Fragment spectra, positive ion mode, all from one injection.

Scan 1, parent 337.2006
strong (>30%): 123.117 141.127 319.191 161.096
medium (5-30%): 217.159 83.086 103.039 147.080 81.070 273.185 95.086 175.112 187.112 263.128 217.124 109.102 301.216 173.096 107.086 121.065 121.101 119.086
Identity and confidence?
The ion is C19H29O5+. Observed at 9.3 min.
Annotated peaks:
- m/z 319.191 C19H27O4+ (loss of H2O)
- m/z 273.185 C18H25O2+ (loss of CH2O2 + H2O)
- m/z 263.128 C15H19O4+ (loss of C4H10O)
- m/z 217.159 C15H21O+
- m/z 217.124 C14H17O2+
- m/z 187.112 C13H15O+
- m/z 175.112 C12H15O+
- m/z 173.096 C12H13O+
- m/z 161.096 C11H13O+
- m/z 147.080 C10H11O+
- m/z 141.127 C9H17O+
- m/z 123.117 C9H15+
- m/z 121.101 C9H13+
- m/z 121.065 C8H9O+
- m/z 119.086 C9H11+
- m/z 109.102 C8H13+
- m/z 107.086 C8H11+
- m/z 103.039 C4H7O3+
- m/z 95.086 C7H11+
- m/z 83.086 C6H11+
- m/z 81.070 C6H9+

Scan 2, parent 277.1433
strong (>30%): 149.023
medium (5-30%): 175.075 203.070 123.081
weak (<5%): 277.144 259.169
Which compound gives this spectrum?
The ion is C16H21O4+. Observed at 9.3 min.
Annotated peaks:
- m/z 277.144 C16H21O4+ precursor
- m/z 203.070 C12H11O3+ (loss of C4H10O)
- m/z 175.075 C11H11O2+
- m/z 149.023 C8H5O3+
- m/z 123.081 C8H11O+

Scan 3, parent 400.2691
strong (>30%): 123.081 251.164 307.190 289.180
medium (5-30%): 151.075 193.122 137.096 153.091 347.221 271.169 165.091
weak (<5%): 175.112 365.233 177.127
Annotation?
Likely formula C21H34O6 ([M+NH4]+, ion C21H38NO6+). Observed at 9.3 min.
Annotated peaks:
- m/z 365.233 C21H33O5+ (loss of H2O + NH3)
- m/z 347.221 C21H31O4+ (loss of 2 H2O + NH3)
- m/z 307.190 C18H27O4+ (loss of C3H11NO2)
- m/z 289.180 C18H25O3+
- m/z 271.169 C18H23O2+
- m/z 251.164 C15H23O3+
- m/z 193.122 C12H17O2+
- m/z 177.127 C12H17O+
- m/z 175.112 C12H15O+
- m/z 165.091 C10H13O2+
- m/z 153.091 C9H13O2+
- m/z 151.075 C9H11O2+
- m/z 137.096 C9H13O+
- m/z 123.081 C8H11O+
Structure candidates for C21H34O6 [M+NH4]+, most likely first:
- Erythronolide I, CCC(O)C1(C)OC2(OC(C)(C3OC(=O)C(C)=CC3C)CC2C)C(C)C1O: 15%
- other: 85%

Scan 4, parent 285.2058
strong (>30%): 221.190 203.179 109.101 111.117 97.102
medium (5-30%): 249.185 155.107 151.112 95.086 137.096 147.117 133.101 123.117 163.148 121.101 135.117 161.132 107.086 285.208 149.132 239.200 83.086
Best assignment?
The ion is C16H29O4+. Observed at 9.3 min.
Annotated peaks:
- m/z 285.208 C16H29O4+ precursor
- m/z 249.185 C16H25O2+ (loss of 2 H2O)
- m/z 239.200 C15H27O2+ (loss of CH2O2)
- m/z 221.190 C15H25O+ (loss of CH2O2 + H2O)
- m/z 203.179 C15H23+ (loss of CH6O4)
- m/z 163.148 C12H19+
- m/z 155.107 C9H15O2+
- m/z 151.112 C10H15O+
- m/z 149.132 C11H17+
- m/z 147.117 C11H15+
- m/z 137.096 C9H13O+
- m/z 135.117 C10H15+
- m/z 133.101 C10H13+
- m/z 123.117 C9H15+
- m/z 121.101 C9H13+
- m/z 111.117 C8H15+
- m/z 109.101 C8H13+
- m/z 107.086 C8H11+
- m/z 97.102 C7H13+
- m/z 95.086 C7H11+
- m/z 83.086 C6H11+

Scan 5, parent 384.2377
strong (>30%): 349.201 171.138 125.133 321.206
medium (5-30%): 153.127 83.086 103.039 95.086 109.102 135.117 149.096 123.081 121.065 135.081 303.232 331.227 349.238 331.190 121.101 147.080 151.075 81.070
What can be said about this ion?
Likely formula C20H30O6 ([M+NH4]+, ion C20H34NO6+). Observed at 9.4 min.
Annotated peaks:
- m/z 349.201 C20H29O5+ (loss of H2O + NH3)
- m/z 321.206 C19H29O4+ (loss of CH5NO2)
- m/z 171.138 C10H19O2+
- m/z 153.127 C10H17O+
- m/z 151.075 C9H11O2+
- m/z 149.096 C10H13O+
- m/z 147.080 C10H11O+
- m/z 135.117 C10H15+
- m/z 135.081 C9H11O+
- m/z 125.133 C9H17+
- m/z 123.081 C8H11O+
- m/z 121.101 C9H13+
- m/z 121.065 C8H9O+
- m/z 109.102 C8H13+
- m/z 103.039 C4H7O3+
- m/z 95.086 C7H11+
- m/z 83.086 C6H11+
- m/z 81.070 C6H9+

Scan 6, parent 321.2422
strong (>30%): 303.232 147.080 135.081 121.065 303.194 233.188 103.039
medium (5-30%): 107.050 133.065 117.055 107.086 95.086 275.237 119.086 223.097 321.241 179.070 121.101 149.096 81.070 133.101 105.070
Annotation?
The ion is C20H33O3+. Observed at 9.4 min.
Annotated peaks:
- m/z 321.241 C20H33O3+ precursor
- m/z 303.232 C20H31O2+ (loss of H2O)
- m/z 275.237 C19H31O+ (loss of CH2O2)
- m/z 179.070 C10H11O3+
- m/z 149.096 C10H13O+
- m/z 147.080 C10H11O+
- m/z 135.081 C9H11O+
- m/z 133.101 C10H13+
- m/z 133.065 C9H9O+
- m/z 121.101 C9H13+
- m/z 121.065 C8H9O+
- m/z 119.086 C9H11+
- m/z 117.055 C5H9O3+
- m/z 107.086 C8H11+
- m/z 107.050 C7H7O+
- m/z 105.070 C8H9+
- m/z 103.039 C4H7O3+
- m/z 95.086 C7H11+
- m/z 81.070 C6H9+

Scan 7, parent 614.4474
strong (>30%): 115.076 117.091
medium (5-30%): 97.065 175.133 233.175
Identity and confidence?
Likely formula C30H60O11 ([M+NH4]+, ion C30H64NO11+). Class: Organooxygen compounds. Observed at 9.4 min.
Annotated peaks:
- m/z 233.175 C12H25O4+
- m/z 175.133 C9H19O3+
- m/z 117.091 C6H13O2+
- m/z 115.076 C6H11O2+
- m/z 97.065 C6H9O+
Structure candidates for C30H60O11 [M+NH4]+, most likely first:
- CC(O)COC(C)COC(C)COC(C)COC(C)COC(C)COC(C)COC(C)COC(C)COCC1CO1 (in silico): 14%
- CC(CO)OCC(C)OCC(C)OCC(C)OCC(C)OCC(C)OCC(C)OCC(C)OCC(C)OCC1CO1 (in silico): 3%
- other: 83%

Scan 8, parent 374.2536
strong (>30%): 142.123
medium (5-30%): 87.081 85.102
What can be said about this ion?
The ion is C19H36NO6+. Another ion of the same compound would help confirm this. Observed at 9.4 min.
Annotated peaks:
- m/z 142.123 C8H16NO+
- m/z 87.081 C5H11O+
- m/z 85.102 C6H13+

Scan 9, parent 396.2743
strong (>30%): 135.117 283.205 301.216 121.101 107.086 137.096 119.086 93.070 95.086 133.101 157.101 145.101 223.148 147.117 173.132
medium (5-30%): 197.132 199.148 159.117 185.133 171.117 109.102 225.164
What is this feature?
Likely formula C22H34O5 ([M+NH4]+, ion C22H38NO5+). Class: Prenol lipids. Observed at 9.4 min.
Annotated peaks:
- m/z 301.216 C20H29O2+ (loss of C2H9NO3)
- m/z 283.205 C20H27O+
- m/z 199.148 C15H19+
- m/z 197.132 C15H17+
- m/z 185.133 C14H17+
- m/z 173.132 C13H17+
- m/z 171.117 C13H15+
- m/z 159.117 C12H15+
- m/z 157.101 C12H13+
- m/z 147.117 C11H15+
- m/z 145.101 C11H13+
- m/z 137.096 C9H13O+
- m/z 135.117 C10H15+
- m/z 133.101 C10H13+
- m/z 121.101 C9H13+
- m/z 119.086 C9H11+
- m/z 109.102 C8H13+
- m/z 107.086 C8H11+
- m/z 95.086 C7H11+
- m/z 93.070 C7H9+

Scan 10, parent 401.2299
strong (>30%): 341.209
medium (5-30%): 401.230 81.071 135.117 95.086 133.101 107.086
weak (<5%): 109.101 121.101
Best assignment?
The ion is C22H34NaO5+. Observed at 9.4 min.
Annotated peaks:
- m/z 401.230 C22H34NaO5+ precursor
- m/z 341.209 C20H30NaO3+ (loss of C2H4O2)
- m/z 135.117 C10H15+
- m/z 133.101 C10H13+
- m/z 121.101 C9H13+
- m/z 109.101 C8H13+
- m/z 107.086 C8H11+
- m/z 95.086 C7H11+
- m/z 81.071 C6H9+

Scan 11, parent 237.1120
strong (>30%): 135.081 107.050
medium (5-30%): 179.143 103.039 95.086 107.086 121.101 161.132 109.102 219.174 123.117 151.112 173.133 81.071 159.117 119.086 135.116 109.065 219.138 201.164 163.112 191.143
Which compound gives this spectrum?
Likely formula C13H16O4 ([M+H]+, ion C13H17O4+). Observed at 9.5 min.
Annotated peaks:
- m/z 163.112 C11H15O+ (loss of C2H2O3)
- m/z 159.117 C12H15+ (loss of CH2O4)
- m/z 151.112 C10H15O+ (loss of C3H2O3)
- m/z 135.116 C10H15+
- m/z 135.081 C9H11O+
- m/z 123.117 C9H15+
- m/z 121.101 C9H13+
- m/z 119.086 C9H11+
- m/z 109.102 C8H13+
- m/z 109.065 C7H9O+
- m/z 107.086 C8H11+
- m/z 107.050 C7H7O+
- m/z 103.039 C4H7O3+
- m/z 95.086 C7H11+
- m/z 81.071 C6H9+
Structure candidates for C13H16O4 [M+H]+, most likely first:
- Dihydrogalangal acetate, CCC(OC(C)=O)c1ccc(OC(C)=O)cc1: 16%
- other: 84%

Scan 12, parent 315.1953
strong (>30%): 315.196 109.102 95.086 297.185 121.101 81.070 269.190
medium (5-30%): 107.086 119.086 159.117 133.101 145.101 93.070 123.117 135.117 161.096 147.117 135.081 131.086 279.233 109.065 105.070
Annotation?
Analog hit: 7alpha-Hydroxydehydrocostus lactone | C=C1CCC2(O)C(=C)C(=O)OC2C2C(=C)CCC12 | [M+H]+ | delta +68.0626 | +C5H8. Formula C20H26O3, [M+H]+. The formula is firmer than the structure. Observed at 9.5 min.
Annotated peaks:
- m/z 315.196 C20H27O3+ precursor
- m/z 297.185 C20H25O2+ (loss of H2O)
- m/z 269.190 C19H25O+ (loss of CH2O2)
- m/z 159.117 C12H15+
- m/z 147.117 C11H15+
- m/z 145.101 C11H13+
- m/z 135.117 C10H15+
- m/z 135.081 C9H11O+
- m/z 133.101 C10H13+
- m/z 131.086 C10H11+
- m/z 123.117 C9H15+
- m/z 121.101 C9H13+
- m/z 119.086 C9H11+
- m/z 109.102 C8H13+
- m/z 109.065 C7H9O+
- m/z 107.086 C8H11+
- m/z 105.070 C8H9+
- m/z 95.086 C7H11+
- m/z 93.070 C7H9+
- m/z 81.070 C6H9+

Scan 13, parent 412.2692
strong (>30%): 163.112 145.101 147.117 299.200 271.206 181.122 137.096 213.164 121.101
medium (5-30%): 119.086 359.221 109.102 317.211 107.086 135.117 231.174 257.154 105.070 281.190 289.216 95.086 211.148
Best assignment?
Likely formula C22H34O6 ([M+NH4]+, ion C22H38NO6+). Observed at 9.5 min.
Annotated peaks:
- m/z 359.221 C22H31O4+ (loss of 2 H2O + NH3)
- m/z 317.211 C20H29O3+ (loss of C2H9NO3)
- m/z 299.200 C20H27O2+
- m/z 289.216 C19H29O2+
- m/z 281.190 C20H25O+
- m/z 271.206 C19H27O+
- m/z 231.174 C16H23O+
- m/z 213.164 C16H21+
- m/z 211.148 C16H19+
- m/z 181.122 C11H17O2+
- m/z 163.112 C11H15O+
- m/z 147.117 C11H15+
- m/z 145.101 C11H13+
- m/z 137.096 C9H13O+
- m/z 135.117 C10H15+
- m/z 121.101 C9H13+
- m/z 119.086 C9H11+
- m/z 109.102 C8H13+
- m/z 107.086 C8H11+
- m/z 105.070 C8H9+
- m/z 95.086 C7H11+

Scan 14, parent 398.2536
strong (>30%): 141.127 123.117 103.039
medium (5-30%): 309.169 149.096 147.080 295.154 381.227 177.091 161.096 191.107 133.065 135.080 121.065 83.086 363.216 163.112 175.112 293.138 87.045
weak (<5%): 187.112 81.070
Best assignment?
Likely formula C21H32O6 ([M+NH4]+, ion C21H36NO6+). Observed at 9.6 min.
Annotated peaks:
- m/z 381.227 C21H33O6+ (loss of NH3)
- m/z 309.169 C17H25O5+ (loss of C4H11NO)
- m/z 295.154 C16H23O5+
- m/z 191.107 C12H15O2+
- m/z 187.112 C13H15O+
- m/z 177.091 C11H13O2+
- m/z 175.112 C12H15O+
- m/z 163.112 C11H15O+
- m/z 161.096 C11H13O+
- m/z 149.096 C10H13O+
- m/z 147.080 C10H11O+
- m/z 141.127 C9H17O+
- m/z 135.080 C9H11O+
- m/z 133.065 C9H9O+
- m/z 123.117 C9H15+
- m/z 121.065 C8H9O+
- m/z 103.039 C4H7O3+
- m/z 87.045 C4H7O2+
- m/z 83.086 C6H11+
- m/z 81.070 C6H9+

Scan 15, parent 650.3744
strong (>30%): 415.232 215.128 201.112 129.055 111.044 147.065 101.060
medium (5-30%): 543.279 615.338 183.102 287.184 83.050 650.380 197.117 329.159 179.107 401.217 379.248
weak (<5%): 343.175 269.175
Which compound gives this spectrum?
Likely formula C31H52O13 ([M+NH4]+, ion C31H56NO13+). Observed at 9.6 min.
Annotated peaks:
- m/z 650.380 C31H56NO13+ precursor
- m/z 615.338 C31H51O12+ (loss of H2O + NH3)
- m/z 415.232 C21H35O8+
- m/z 401.217 C20H33O8+
- m/z 379.248 C22H35O5+
- m/z 343.175 C17H27O7+
- m/z 269.175 C15H25O4+
- m/z 215.128 C11H19O4+
- m/z 201.112 C10H17O4+
- m/z 197.117 C11H17O3+
- m/z 183.102 C10H15O3+
- m/z 179.107 C11H15O2+
- m/z 147.065 C6H11O4+
- m/z 129.055 C6H9O3+
- m/z 111.044 C6H7O2+
- m/z 101.060 C5H9O2+
- m/z 83.050 C5H7O+

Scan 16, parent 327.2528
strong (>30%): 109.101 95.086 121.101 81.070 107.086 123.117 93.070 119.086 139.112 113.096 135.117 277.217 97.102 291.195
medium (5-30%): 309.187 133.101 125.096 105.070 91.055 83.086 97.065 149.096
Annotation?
Likely formula C19H34O4 ([M+H]+, ion C19H35O4+). Observed at 9.6 min.
Annotated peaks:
- m/z 277.217 C18H29O2+ (loss of CH6O2)
- m/z 149.096 C10H13O+
- m/z 139.112 C9H15O+
- m/z 135.117 C10H15+
- m/z 133.101 C10H13+
- m/z 125.096 C8H13O+
- m/z 123.117 C9H15+
- m/z 121.101 C9H13+
- m/z 119.086 C9H11+
- m/z 113.096 C7H13O+
- m/z 109.101 C8H13+
- m/z 107.086 C8H11+
- m/z 105.070 C8H9+
- m/z 97.102 C7H13+
- m/z 97.065 C6H9O+
- m/z 95.086 C7H11+
- m/z 93.070 C7H9+
- m/z 91.055 C7H7+
- m/z 83.086 C6H11+
- m/z 81.070 C6H9+

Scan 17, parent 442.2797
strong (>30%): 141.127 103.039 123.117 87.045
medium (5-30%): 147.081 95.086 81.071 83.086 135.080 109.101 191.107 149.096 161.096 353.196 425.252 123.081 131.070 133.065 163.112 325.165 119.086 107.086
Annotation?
Tentative composition C23H40NO7+. Observed at 9.6 min.
Annotated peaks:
- m/z 353.196 C19H29O6+ (loss of C4H11NO)
- m/z 325.165 C17H25O6+
- m/z 191.107 C12H15O2+
- m/z 163.112 C11H15O+
- m/z 161.096 C11H13O+
- m/z 149.096 C10H13O+
- m/z 147.081 C10H11O+
- m/z 141.127 C9H17O+
- m/z 135.080 C9H11O+
- m/z 133.065 C9H9O+
- m/z 131.070 C6H11O3+
- m/z 123.117 C9H15+
- m/z 123.081 C8H11O+
- m/z 119.086 C9H11+
- m/z 109.101 C8H13+
- m/z 107.086 C8H11+
- m/z 103.039 C4H7O3+
- m/z 95.086 C7H11+
- m/z 87.045 C4H7O2+
- m/z 83.086 C6H11+
- m/z 81.071 C6H9+

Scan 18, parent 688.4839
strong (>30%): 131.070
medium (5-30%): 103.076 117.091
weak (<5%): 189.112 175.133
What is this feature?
Likely formula C33H66O13 ([M+NH4]+, ion C33H70NO13+). Observed at 9.6 min.
Annotated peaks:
- m/z 189.112 C9H17O4+
- m/z 175.133 C9H19O3+
- m/z 131.070 C6H11O3+
- m/z 117.091 C6H13O2+
- m/z 103.076 C5H11O2+
Structure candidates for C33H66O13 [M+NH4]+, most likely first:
- CC(O)COC(C)COC(C)COC(C)COC(C)COC(C)COC(C)COC(C)COC(C)COC(C)COC(C)C(=O)O (in silico): 12%
- CC(O)COC(C)COC(C)COC(C)COC(C)COC(C)COC(C)COC(C)COC(C)COC(C)COCCC(=O)O: 6%
- other: 82%

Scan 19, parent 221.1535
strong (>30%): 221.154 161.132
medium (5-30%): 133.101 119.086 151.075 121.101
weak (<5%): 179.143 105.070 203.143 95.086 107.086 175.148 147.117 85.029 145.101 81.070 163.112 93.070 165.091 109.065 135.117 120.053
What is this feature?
The ion is C14H21O2+. Observed at 9.6 min.
Annotated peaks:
- m/z 221.154 C14H21O2+ precursor
- m/z 203.143 C14H19O+ (loss of H2O)
- m/z 179.143 C12H19O+ (loss of C2H2O)
- m/z 175.148 C13H19+ (loss of CH2O2)
- m/z 165.091 C10H13O2+ (loss of C4H8)
- m/z 163.112 C11H15O+ (loss of C3H6O)
- m/z 161.132 C12H17+ (loss of C2H4O2)
- m/z 151.075 C9H11O2+ (loss of C5H10)
- m/z 147.117 C11H15+ (loss of C3H6O2)
- m/z 145.101 C11H13+ (loss of C3H8O2)
- m/z 135.117 C10H15+ (loss of C4H6O2)
- m/z 133.101 C10H13+ (loss of C4H8O2)
- m/z 121.101 C9H13+
- m/z 119.086 C9H11+
- m/z 109.065 C7H9O+
- m/z 107.086 C8H11+
- m/z 105.070 C8H9+
- m/z 95.086 C7H11+
- m/z 93.070 C7H9+
- m/z 85.029 C4H5O2+
- m/z 81.070 C6H9+

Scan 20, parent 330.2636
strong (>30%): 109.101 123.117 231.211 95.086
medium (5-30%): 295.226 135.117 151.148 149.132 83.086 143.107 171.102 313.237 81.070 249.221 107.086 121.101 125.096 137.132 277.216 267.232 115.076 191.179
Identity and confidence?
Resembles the [M+NH4]+ spectrum of Nephrosteranic acid (CCCCCCCCCCCC1OC(=O)C(C)C1C(=O)O, m/z 316.2482); the precursor differs by +CH2. That gives C18H32O4 ([M+NH4]+). Treat the relationship as a lead only. Observed at 9.6 min.
Annotated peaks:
- m/z 313.237 C18H33O4+ (loss of NH3)
- m/z 295.226 C18H31O3+ (loss of H2O + NH3)
- m/z 277.216 C18H29O2+ (loss of 2 H2O + NH3)
- m/z 267.232 C17H31O2+ (loss of CH5NO2)
- m/z 249.221 C17H29O+ (loss of CH7NO3)
- m/z 231.211 C17H27+ (loss of CH9NO4)
- m/z 151.148 C11H19+
- m/z 149.132 C11H17+
- m/z 137.132 C10H17+
- m/z 135.117 C10H15+
- m/z 123.117 C9H15+
- m/z 121.101 C9H13+
- m/z 109.101 C8H13+
- m/z 107.086 C8H11+
- m/z 95.086 C7H11+
- m/z 83.086 C6H11+
- m/z 81.070 C6H9+

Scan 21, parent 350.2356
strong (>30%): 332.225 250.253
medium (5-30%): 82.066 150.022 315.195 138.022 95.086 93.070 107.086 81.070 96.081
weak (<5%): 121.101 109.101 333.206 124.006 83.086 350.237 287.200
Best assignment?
Likely formula C17H35NO4S ([M+H]+, ion C17H36NO4S+). Observed at 9.7 min.
Annotated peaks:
- m/z 350.237 C17H36NO4S+ precursor
- m/z 332.225 C17H34NO3S+ (loss of H2O)
- m/z 250.253 C17H32N+ (loss of H4O4S)
- m/z 150.022 C4H8NO3S+
- m/z 138.022 C3H8NO3S+
- m/z 124.006 C2H6NO3S+
- m/z 121.101 C9H13+
- m/z 109.101 C8H13+
- m/z 107.086 C8H11+
- m/z 96.081 C6H10N+
- m/z 95.086 C7H11+
- m/z 93.070 C7H9+
- m/z 83.086 C6H11+
- m/z 82.066 C5H8N+
- m/z 81.070 C6H9+

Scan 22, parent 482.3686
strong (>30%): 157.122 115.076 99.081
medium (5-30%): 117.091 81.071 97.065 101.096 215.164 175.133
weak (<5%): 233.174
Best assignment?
Likely formula C24H48O8 ([M+NH4]+, ion C24H52NO8+). Observed at 9.7 min.
Annotated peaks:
- m/z 215.164 C12H23O3+
- m/z 175.133 C9H19O3+
- m/z 157.122 C9H17O2+
- m/z 117.091 C6H13O2+
- m/z 115.076 C6H11O2+
- m/z 101.096 C6H13O+
- m/z 99.081 C6H11O+
- m/z 97.065 C6H9O+
- m/z 81.071 C6H9+

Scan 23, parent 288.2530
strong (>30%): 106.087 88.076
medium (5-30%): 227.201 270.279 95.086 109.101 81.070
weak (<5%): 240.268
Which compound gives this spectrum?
C16H33NO3, [M+H]+: Lauryl diethanolamide or an isomer (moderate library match). CCCCCCCCCCCC(=O)N(CCO)CCO The spectrum does not place double bonds or branches. Belongs to Fatty Acyls. Observed at 9.7 min.
Annotated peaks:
- m/z 227.201 C14H27O2+ (loss of C2H7NO)
- m/z 109.101 C8H13+
- m/z 106.087 C4H12NO2+
- m/z 95.086 C7H11+
- m/z 88.076 C4H10NO+
- m/z 81.070 C6H9+

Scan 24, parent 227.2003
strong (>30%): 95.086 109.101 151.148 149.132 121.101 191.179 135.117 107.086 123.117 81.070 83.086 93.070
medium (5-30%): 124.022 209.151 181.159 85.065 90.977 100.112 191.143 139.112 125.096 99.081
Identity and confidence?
The ion is C14H27O2+. Possibly an in-source product of scan 23. Observed at 9.7 min.
Annotated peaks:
- m/z 191.179 C14H23+ (loss of 2 H2O)
- m/z 181.159 C12H21O+ (loss of C2H6O)
- m/z 151.148 C11H19+ (loss of C3H8O2)
- m/z 149.132 C11H17+ (loss of C3H10O2)
- m/z 139.112 C9H15O+ (loss of C5H12O)
- m/z 125.096 C8H13O+
- m/z 123.117 C9H15+
- m/z 121.101 C9H13+
- m/z 109.101 C8H13+
- m/z 107.086 C8H11+
- m/z 99.081 C6H11O+
- m/z 95.086 C7H11+
- m/z 93.070 C7H9+
- m/z 85.065 C5H9O+
- m/z 83.086 C6H11+
- m/z 81.070 C6H9+

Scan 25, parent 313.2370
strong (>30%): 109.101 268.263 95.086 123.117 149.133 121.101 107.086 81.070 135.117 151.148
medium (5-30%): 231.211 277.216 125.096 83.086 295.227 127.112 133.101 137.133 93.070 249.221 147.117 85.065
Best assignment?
The ion is C18H33O4+. Observed at 9.7 min.
Annotated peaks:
- m/z 295.227 C18H31O3+ (loss of H2O)
- m/z 249.221 C17H29O+ (loss of CH2O2 + H2O)
- m/z 231.211 C17H27+ (loss of CH6O4)
- m/z 151.148 C11H19+
- m/z 149.133 C11H17+
- m/z 147.117 C11H15+
- m/z 137.133 C10H17+
- m/z 135.117 C10H15+
- m/z 133.101 C10H13+
- m/z 127.112 C8H15O+
- m/z 125.096 C8H13O+
- m/z 123.117 C9H15+
- m/z 121.101 C9H13+
- m/z 109.101 C8H13+
- m/z 107.086 C8H11+
- m/z 95.086 C7H11+
- m/z 93.070 C7H9+
- m/z 85.065 C5H9O+
- m/z 83.086 C6H11+
- m/z 81.070 C6H9+

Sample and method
Source given for the study: environmental samples
Acquired on: Q Exactive
Run details: setting: nearshore; depth (m): 11; method: C18 reverse phase, Q Exactive; extract: solid phase extraction (PPL), methanol elution; material: seawater dissolved organic matter
Study: DOM samples from Aruba 2019
